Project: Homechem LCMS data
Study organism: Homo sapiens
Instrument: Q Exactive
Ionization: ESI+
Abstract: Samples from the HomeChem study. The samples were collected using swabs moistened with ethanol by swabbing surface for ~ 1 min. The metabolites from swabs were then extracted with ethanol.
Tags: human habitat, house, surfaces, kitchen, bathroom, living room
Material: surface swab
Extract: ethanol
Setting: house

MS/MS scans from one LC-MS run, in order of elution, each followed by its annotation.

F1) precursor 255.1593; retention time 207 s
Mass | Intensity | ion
81.0700 | 5 | C6H9+
85.0649 | 3 | 
91.0543 | 4 | 
93.0699 | 5 | C7H9+
95.0489 | 4 | C6H7O+
95.0854 | 14 | C7H11+
99.0441 | 13 | C5H7O2+
105.0699 | 4 | C8H9+
107.0854 | 6 | C8H11+
109.0649 | 6 | C7H9O+
109.1012 | 4 | 
111.0804 | 5 | C7H11O+
121.1012 | 4 | C9H13+
123.0805 | 26 | C8H11O+
133.1009 | 5 | C10H13+
141.0910 | 43 | C8H13O2+
145.1012 | 6 | C11H13+
149.0594 | 4 | 
149.0963 | 5 | C10H13O+
151.0754 | 23 | C9H11O2+
151.1116 | 5 | C10H15O+
163.1115 | 5 | C11H15O+ (loss of C3H8O3)
169.0860 | 100 | C9H13O3+ (loss of C5H10O)
191.1066 | 6 | C12H15O2+ (loss of C2H8O2)
191.1428 | 4 | C13H19O+ (loss of CH2O2 + H2O)
197.1170 | 4 | 
209.1167 | 3 | 
209.1539 | 10 | C13H21O2+ (loss of CH2O2)
219.1380 | 4 | C14H19O2+ (loss of 2 H2O)
237.1475 | 3 | 
255.1586 | 8 | precursor
The ion is C14H23O4+.

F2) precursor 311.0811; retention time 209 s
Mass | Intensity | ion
92.0495 | 16 | C6H6N+ from *c1ccc(N)cc1
108.0444 | 36 | C6H6NO+
110.0601 | 3 | C6H8NO+
127.0504 | 3 | C5H7N2O2+
154.0612 | 4 | C6H8N3O2+ from *Nc1cc(OC)nc(OC)n1
155.0691 | 5 | 
156.0114 | 61 | C6H6NO2S+ from *S(=O)(=O)c1ccc(N)cc1
156.0769 | 79 | C6H10N3O2+ from *Nc1cc(OC)nc(OC)n1
173.0585 | 4 | 
218.0231 | 12 | C6H8N3O4S+ from *S(=O)(=O)Nc1cc(OC)nc(OC)n1
230.0801 | 4 | 
236.0332 | 3 | 
245.1034 | 21 | C12H13N4O2+ (loss of H2O2S)
311.0809 | 100 | precursor
Neutral formula C12H14N4O4S ([M+H]+); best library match Sulfadimethoxine, SMILES COc1cc(NS(=O)(=O)c2ccc(N)cc2)nc(OC)n1.

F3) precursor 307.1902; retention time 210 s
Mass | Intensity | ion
81.0702 | 8 | C6H9+
85.0651 | 7 | C5H9O+
93.0700 | 13 | C7H9+
95.0492 | 8 | C6H7O+
95.0857 | 10 | C7H11+
97.0650 | 7 | C6H9O+
99.0441 | 26 | C5H7O2+
99.0805 | 8 | C6H11O+
105.0701 | 9 | C8H9+
107.0856 | 16 | C8H11+
109.0650 | 16 | C7H9O+
109.1010 | 9 | C8H13+
111.0805 | 9 | C7H11O+
119.0855 | 8 | C9H11+
121.1011 | 13 | C9H13+
123.0805 | 14 | C8H11O+
125.0961 | 8 | C8H13O+
127.0755 | 7 | C7H11O2+
127.1117 | 11 | C8H15O+
131.0856 | 7 | C10H11+
133.1015 | 7 | C10H13+
135.0803 | 10 | 
137.0960 | 10 | C9H13O+
139.0755 | 9 | C8H11O2+
145.1015 | 11 | C11H13+
149.0963 | 9 | C10H13O+
151.1122 | 7 | C10H15O+
159.1165 | 9 | C12H15+
163.1117 | 17 | C11H15O+
165.0907 | 8 | C10H13O2+
167.0703 | 57 | C9H11O3+
195.1015 | 100 | C11H15O3+
205.1226 | 13 | C13H17O2+
273.1851 | 10 | 
291.1590 | 10 | C17H23O4+ (loss of CH4)
291.1955 | 19 | 
The ion is C18H27O4+.
